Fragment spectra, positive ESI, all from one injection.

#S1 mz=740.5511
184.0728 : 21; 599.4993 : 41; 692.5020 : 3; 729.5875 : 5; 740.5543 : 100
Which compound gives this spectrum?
Composition C42H79NO7P+; not identified further. Retention time: 6.0 min.
Peaks: m/z 184.0728 C5H15NO4P+; m/z 692.5020 C40H71NO6P+ (loss of C2H8O); m/z 740.5543 precursor

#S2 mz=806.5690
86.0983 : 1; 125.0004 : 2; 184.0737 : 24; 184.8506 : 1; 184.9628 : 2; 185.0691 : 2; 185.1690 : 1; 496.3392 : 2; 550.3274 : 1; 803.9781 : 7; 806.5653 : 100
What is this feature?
PC 38:6, C46H80NO8P, [M+H]+; phosphatidylcholine by its class-specific fragments. Retention time: 6.0 min.
Peaks: m/z 125.0004 C2H6O4P+; m/z 184.0737 C5H15NO4P+; m/z 550.3274 C30H49NO6P+; m/z 806.5653 precursor

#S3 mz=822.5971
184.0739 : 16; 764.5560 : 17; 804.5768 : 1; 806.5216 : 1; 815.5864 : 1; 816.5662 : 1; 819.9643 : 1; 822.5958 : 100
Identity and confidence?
The ion is best explained as C47H85NO8P+. Retention time: 6.1 min.
Peaks: m/z 184.0739 C5H15NO4P+; m/z 764.5560 C44H79NO7P+ (loss of C3H6O); m/z 822.5958 precursor

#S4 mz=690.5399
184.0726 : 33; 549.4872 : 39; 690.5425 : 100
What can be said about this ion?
[M+H]+ of PC O-30:1, C38H76NO7P (rule-based lipid annotation). Only the total of carbons and double bonds is known. Retention time: 6.2 min.
Peaks: m/z 184.0726 C5H15NO4P+; m/z 549.4872 C35H65O4+; m/z 690.5425 precursor

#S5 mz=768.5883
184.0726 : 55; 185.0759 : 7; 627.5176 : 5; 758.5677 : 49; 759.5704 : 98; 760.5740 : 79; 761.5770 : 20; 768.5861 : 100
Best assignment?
ether phosphatidylcholine; PC O-36:4; C44H82NO7P; [M+H]+. Retention time: 6.3 min.
Peaks: m/z 184.0726 C5H15NO4P+; m/z 768.5861 precursor

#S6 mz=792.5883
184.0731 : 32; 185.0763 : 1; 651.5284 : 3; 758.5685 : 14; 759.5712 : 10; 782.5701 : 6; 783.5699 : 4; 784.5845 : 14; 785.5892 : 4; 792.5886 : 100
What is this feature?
Lipid: PC O-38:6 (C46H82NO7P, [M+H]+). Retention time: 6.3 min.
Peaks: m/z 184.0731 C5H15NO4P+; m/z 792.5886 precursor

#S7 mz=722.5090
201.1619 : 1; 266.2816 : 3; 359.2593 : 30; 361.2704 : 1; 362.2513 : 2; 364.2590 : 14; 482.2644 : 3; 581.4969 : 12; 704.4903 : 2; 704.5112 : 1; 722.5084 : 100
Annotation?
C41H73NO7P+; most likely C41H72NO7P as [M+H]+. No structure assigned. Class: Glycerophospholipids. Retention time: 6.3 min.
Peaks: m/z 359.2593 C23H35O3+; m/z 364.2590 C18H39NO4P+; m/z 482.2644 C25H41NO6P+; m/z 581.4969 C39H65O3+; m/z 722.5084 precursor

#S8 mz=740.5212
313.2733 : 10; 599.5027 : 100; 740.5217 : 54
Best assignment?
Composition C41H75NO8P+; not identified further. Retention time: 6.4 min.
Peaks: m/z 313.2733 C19H37O3+; m/z 599.5027 C39H67O4+; m/z 740.5217 precursor

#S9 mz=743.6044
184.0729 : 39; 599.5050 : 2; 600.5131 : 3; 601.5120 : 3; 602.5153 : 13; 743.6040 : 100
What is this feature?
Lipid: SM 37:2;O2 (C42H83N2O6P, [M+H]+). Retention time: 6.4 min.
Peaks: m/z 184.0729 C5H15NO4P+; m/z 600.5131 C35H71NO4P+; m/z 743.6040 precursor

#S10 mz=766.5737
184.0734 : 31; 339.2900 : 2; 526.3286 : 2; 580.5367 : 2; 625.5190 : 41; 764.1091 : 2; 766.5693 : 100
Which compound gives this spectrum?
[M+H]+ of PC O-36:5, C44H80NO7P (rule-based lipid annotation). Retention time: 6.4 min.
Peaks: m/z 184.0734 C5H15NO4P+; m/z 339.2900 C21H39O3+; m/z 526.3286 C28H49NO6P+; m/z 766.5693 precursor

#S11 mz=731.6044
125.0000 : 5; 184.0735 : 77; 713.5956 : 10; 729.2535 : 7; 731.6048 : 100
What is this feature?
SM 36:1;O2, C41H83N2O6P, [M+H]+; sphingomyelin by its class-specific fragments. Retention time: 6.5 min.
Peaks: m/z 125.0000 C2H6O4P+; m/z 184.0735 C5H15NO4P+; m/z 713.5956 C41H82N2O5P+ (loss of H2O); m/z 731.6048 precursor

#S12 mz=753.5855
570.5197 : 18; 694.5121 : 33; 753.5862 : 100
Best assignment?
[M+Na]+ of SM 36:1;O2, C41H83N2O6P. Retention time: 6.5 min.
Peaks: m/z 694.5121 C38H74NNaO6P+ (loss of C3H9N); m/z 753.5862 precursor

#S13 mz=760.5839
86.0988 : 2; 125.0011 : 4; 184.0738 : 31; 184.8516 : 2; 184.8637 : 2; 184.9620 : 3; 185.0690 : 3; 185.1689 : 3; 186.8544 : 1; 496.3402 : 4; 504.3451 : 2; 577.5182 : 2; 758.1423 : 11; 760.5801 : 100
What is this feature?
phosphatidylcholine; PC 34:1; C42H82NO8P; [M+H]+. Retention time: 6.6 min.
Peaks: m/z 125.0011 C2H6O4P+; m/z 184.0738 C5H15NO4P+; m/z 185.0690 C8H11NO4+•; m/z 496.3402 C24H51NO7P+; m/z 504.3451 C26H51NO6P+; m/z 577.5182 C37H69O4+; m/z 760.5801 precursor

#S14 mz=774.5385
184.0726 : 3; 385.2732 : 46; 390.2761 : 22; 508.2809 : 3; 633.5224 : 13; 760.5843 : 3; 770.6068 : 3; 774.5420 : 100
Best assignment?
Composition C45H77NO7P+; not identified further. Class: Glycerophospholipids. Retention time: 6.7 min.
Peaks: m/z 184.0726 C5H15NO4P+; m/z 390.2761 C20H41NO4P+; m/z 508.2809 C27H43NO6P+; m/z 774.5420 precursor

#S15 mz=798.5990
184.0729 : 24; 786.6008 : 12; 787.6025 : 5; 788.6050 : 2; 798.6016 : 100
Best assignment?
Composition C45H85NO8P+; not identified further. Retention time: 6.8 min.
Peaks: m/z 184.0729 C5H15NO4P+; m/z 798.6016 precursor

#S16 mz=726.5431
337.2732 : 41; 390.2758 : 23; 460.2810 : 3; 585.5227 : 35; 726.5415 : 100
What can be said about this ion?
[M+H]+ of PE O-36:4, C41H76NO7P. Retention time: 6.8 min.
Peaks: m/z 337.2732 C21H37O3+; m/z 390.2758 C20H41NO4P+; m/z 460.2810 C23H43NO6P+; m/z 585.5227 C39H69O3+; m/z 726.5415 precursor

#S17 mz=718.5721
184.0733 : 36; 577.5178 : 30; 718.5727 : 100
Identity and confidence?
Level 3: PC O-32:1 | C40H80NO7P | [M+H]+. Retention time: 6.8 min.
Peaks: m/z 184.0733 C5H15NO4P+; m/z 577.5178 C37H69O4+; m/z 718.5727 precursor

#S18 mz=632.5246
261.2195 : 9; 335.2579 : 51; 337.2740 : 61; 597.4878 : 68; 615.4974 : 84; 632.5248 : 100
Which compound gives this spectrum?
C39H70NO5+; most likely C39H66O5 as [M+NH4]+. No structure assigned. Retention time: 7.0 min.
Peaks: m/z 335.2579 C21H35O3+; m/z 337.2740 C21H37O3+; m/z 597.4878 C39H65O4+ (loss of H2O + NH3); m/z 615.4974 C39H67O5+ (loss of NH3); m/z 632.5248 precursor

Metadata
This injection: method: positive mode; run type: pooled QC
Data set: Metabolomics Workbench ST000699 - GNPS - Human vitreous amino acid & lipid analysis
